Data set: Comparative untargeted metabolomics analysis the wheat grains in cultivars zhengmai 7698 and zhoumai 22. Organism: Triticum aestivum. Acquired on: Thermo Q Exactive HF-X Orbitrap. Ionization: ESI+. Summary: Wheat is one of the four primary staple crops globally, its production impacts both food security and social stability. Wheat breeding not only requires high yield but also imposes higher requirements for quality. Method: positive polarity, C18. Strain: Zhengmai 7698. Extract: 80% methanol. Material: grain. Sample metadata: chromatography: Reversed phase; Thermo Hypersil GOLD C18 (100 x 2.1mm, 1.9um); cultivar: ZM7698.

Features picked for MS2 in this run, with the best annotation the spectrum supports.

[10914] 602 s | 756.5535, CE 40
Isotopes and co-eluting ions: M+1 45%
(184.0735, 100)[C5H15NO4P+] (86.0970, 22)[C5H12N+] (125.0000, 19)[C2H6O4P+] (60.0815, 5)[C3H10N+] (756.5552, 4)[precursor] (689.4062, 3) (98.9847, 3) (325.2105, 3) (185.0774, 2)
Annotation: Fragments are those of a phosphatidylcholine. Mass fits PC 34:3, C42H78NO8P, as [M+H]+.

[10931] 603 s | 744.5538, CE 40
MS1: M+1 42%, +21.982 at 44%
(184.0733, 100)[C5H15NO4P+] (86.0969, 21)[C5H12N+] (124.9999, 17)[C2H6O4P+] (146.9818, 9) (621.4849, 9)[C34H70O7P+] (60.0815, 4) (744.5549, 3)[precursor] (67.0550, 2) (81.0704, 2)
Annotation: Ion C41H79NO8P+, likely [M+H]+ of C41H78NO8P; structure open. Likely class: Glycerophospholipids. (p = 0.98)

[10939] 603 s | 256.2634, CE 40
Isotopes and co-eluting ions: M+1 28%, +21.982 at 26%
(256.2633, 100)[precursor] (88.0762, 10)[C4H10NO+] (57.0707, 7)[C4H9+] (102.0917, 6)[C5H12NO+] (243.1104, 4) (74.0607, 2)[C3H8NO+] (116.1072, 2)[C6H14NO+] (71.0861, 2)[C5H11+] (69.0705, 1)[C5H9+] (214.8807, 1) (55.0550, 1)[C4H7+] (214.9018, 1) (130.1230, 1)[C7H16NO+] (71.0497, 1)[C4H7O+] (217.0418, 1) (83.0860, 1)[C6H11+] (85.1016, 1)[C6H13+] (95.0857, 1)[C7H11+] (97.1015, 1)[C7H13+]
Annotation: Palmitamide, C16H33NO, [M+H]+, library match (level 2). SMILES CCCCCCCCCCCCCCCC(N)=O Lipid shorthand: FA 16:0 amide. Branching and double-bond position are not determined by this spectrum.

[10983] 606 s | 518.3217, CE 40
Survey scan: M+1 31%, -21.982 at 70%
(104.1073, 100)[C5H14NO+] (459.2480, 49)[C21H41NaO7P+ (loss of C3H9N)] (518.3182, 44)[precursor] (86.0969, 21)[C5H12N+] (146.9818, 17)[C2H5NaO4P+] (313.2733, 10)[C19H37O3+] (57.0707, 4)[C4H9+] (71.0862, 4)[C5H11+] (71.0737, 3) (60.0815, 3)[C3H10N+] (217.9203, 2) (95.0860, 2)[C7H11+] (460.2486, 2)
Annotation: C24H50NO7P, seen as [M+Na]+: LPC 16:0. The spectrum gives chain length, not branching or attachment site.

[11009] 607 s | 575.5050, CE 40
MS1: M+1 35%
(575.5009, 100)[precursor] (95.0859, 31)[C7H11+] (81.0704, 29)[C6H9+] (67.0549, 27)[C5H7+] (57.0706, 19)[C4H9+] (109.1014, 14)[C8H13+] (71.0862, 12)[C5H11+] (69.0706, 9)[C5H9+] (55.0550, 9)[C4H7+] (93.0703, 8)[C7H9+] (85.1017, 7)[C6H13+] (79.0548, 7)[C6H7+] (83.0860, 7)[C6H11+] (123.1170, 6)[C9H15+] (239.2366, 5)[C16H31O+] (263.2365, 5)[C18H31O+] (121.1015, 4)[C9H13+] (91.0547, 4)[C7H7+] (97.1016, 4)[C7H13+] (313.2729, 4) (107.0859, 3)[C8H11+] (300.9627, 3) (133.1009, 3)[C10H13+] (119.0857, 3)[C9H11+] (137.1326, 2)[C10H17+] (90.9770, 2) (245.2275, 2)[C18H29+] (63.9420, 2) (105.0702, 2)[C8H9+] (147.1175, 2)[C11H15+] (161.1329, 2)[C12H17+] (325.2125, 2) (135.1170, 2)[C10H15+] (319.2621, 2) (63.9464, 2) (163.1480, 2)[C12H19+]
Annotation: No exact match. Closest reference: DG 34:1 ([M+H-H2O]+ 577.5190), shifted by -2.0157 (-H2). Ion formula C37H67O4+. The link is tentative.

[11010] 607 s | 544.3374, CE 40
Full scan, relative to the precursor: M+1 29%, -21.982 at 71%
(104.1073, 100)[C5H14NO+] (485.2635, 45)[C23H43NaO7P+ (loss of C3H9N)] (544.3372, 43)[precursor] (86.0970, 21)[C5H12N+] (146.9818, 18)[C2H5NaO4P+] (339.2895, 8) (300.9626, 4) (60.0815, 4) (486.2646, 3) (71.0737, 3) (69.0706, 3) (83.0861, 3)[C6H11+] (90.9771, 3) (95.0859, 3)[C7H11+] (55.0551, 3) (81.0705, 3)[C6H9+] (105.1108, 2)
Annotation: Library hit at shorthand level: LPC 18:1 | C26H52NO7P | [M+Na]+. The chain is known only by its carbons and double bonds.

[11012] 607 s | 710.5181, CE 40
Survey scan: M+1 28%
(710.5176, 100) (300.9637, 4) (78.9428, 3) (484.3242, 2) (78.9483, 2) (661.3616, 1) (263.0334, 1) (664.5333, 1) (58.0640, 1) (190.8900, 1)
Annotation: No annotation.

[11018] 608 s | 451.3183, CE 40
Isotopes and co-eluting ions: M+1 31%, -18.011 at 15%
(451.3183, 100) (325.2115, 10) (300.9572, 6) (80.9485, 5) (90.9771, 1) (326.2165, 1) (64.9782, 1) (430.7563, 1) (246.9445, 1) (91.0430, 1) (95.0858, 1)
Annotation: No annotation.

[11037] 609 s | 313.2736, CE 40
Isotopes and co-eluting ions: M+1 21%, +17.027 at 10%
(313.2736, 100)[precursor] (57.0707, 29)[C4H9+] (71.0862, 19)[C5H11+] (95.0859, 10)[C7H11+] (57.0343, 10)[C3H5O+] (85.1018, 9)[C6H13+] (299.0616, 8) (81.0705, 7)[C6H9+] (83.0862, 6)[C6H11+] (67.0549, 5)[C5H7+] (109.1015, 5)[C8H13+] (257.2482, 4)[C16H33O2+ (loss of C3H4O)] (69.0705, 4)[C5H9+] (55.0550, 4)[C4H7+] (239.2366, 3)[C16H31O+ (loss of C3H6O2)] (282.2795, 3) (97.1018, 3)[C7H13+] (283.0305, 2) (123.1171, 2)[C9H15+] (300.0620, 2) (266.9996, 1) (299.1886, 1) (137.1324, 1) (111.1169, 1) (89.0601, 1) (297.0459, 1) (300.9609, 1) (103.0754, 1) (73.0474, 1) (53.0029, 1) (284.0314, 1) (281.0503, 1) (58.0739, 1)
Annotation: The ion is C19H37O3+. Likely class: Glycerolipids. (p = 1.00)

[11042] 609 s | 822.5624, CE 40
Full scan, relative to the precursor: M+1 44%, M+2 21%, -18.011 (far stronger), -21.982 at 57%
(763.4876, 100)[C41H73NaO9P+ (loss of C3H9N)] (639.4944, 93)[C41H68O3P+] (822.5569, 87)[precursor] (86.0969, 81)[C5H12N+] (146.9818, 76)[C2H5NaO4P+] (300.9689, 32) (81.0703, 24) (67.0549, 19) (71.0736, 18) (95.0860, 16) (640.4991, 15) (764.4889, 14) (93.0701, 13) (162.9565, 9) (79.0546, 9) (107.0850, 7) (539.6659, 7) (715.9944, 6) (184.0732, 6) (499.1677, 6) (80.0100, 5)
Annotation: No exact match. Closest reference: PC 36:2 ([M+Na]+ 808.5827), shifted by +13.9793 (+O -H2). Likely C44H82NO9P, observed as [M+Na]+. The scaffold is a hypothesis.

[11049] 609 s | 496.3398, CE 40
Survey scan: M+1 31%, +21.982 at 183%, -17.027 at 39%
(184.0733, 100)[C5H15NO4P+] (104.1072, 73)[C5H14NO+] (496.3384, 47)[precursor] (86.0969, 34)[C5H12N+] (124.9999, 22)[C2H6O4P+] (60.0815, 9)[C3H10N+] (478.3276, 9) (217.2275, 4) (71.0735, 3) (57.0706, 2) (313.2723, 2)
Annotation: LPC 16:0, C24H50NO7P, [M+H]+; lysophosphatidylcholine by its class-specific fragments.

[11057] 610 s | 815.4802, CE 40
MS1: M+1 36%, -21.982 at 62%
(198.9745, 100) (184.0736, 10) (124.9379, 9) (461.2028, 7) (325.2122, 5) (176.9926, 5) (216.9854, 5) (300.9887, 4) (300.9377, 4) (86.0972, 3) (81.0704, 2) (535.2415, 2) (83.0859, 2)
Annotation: No confident match or formula.
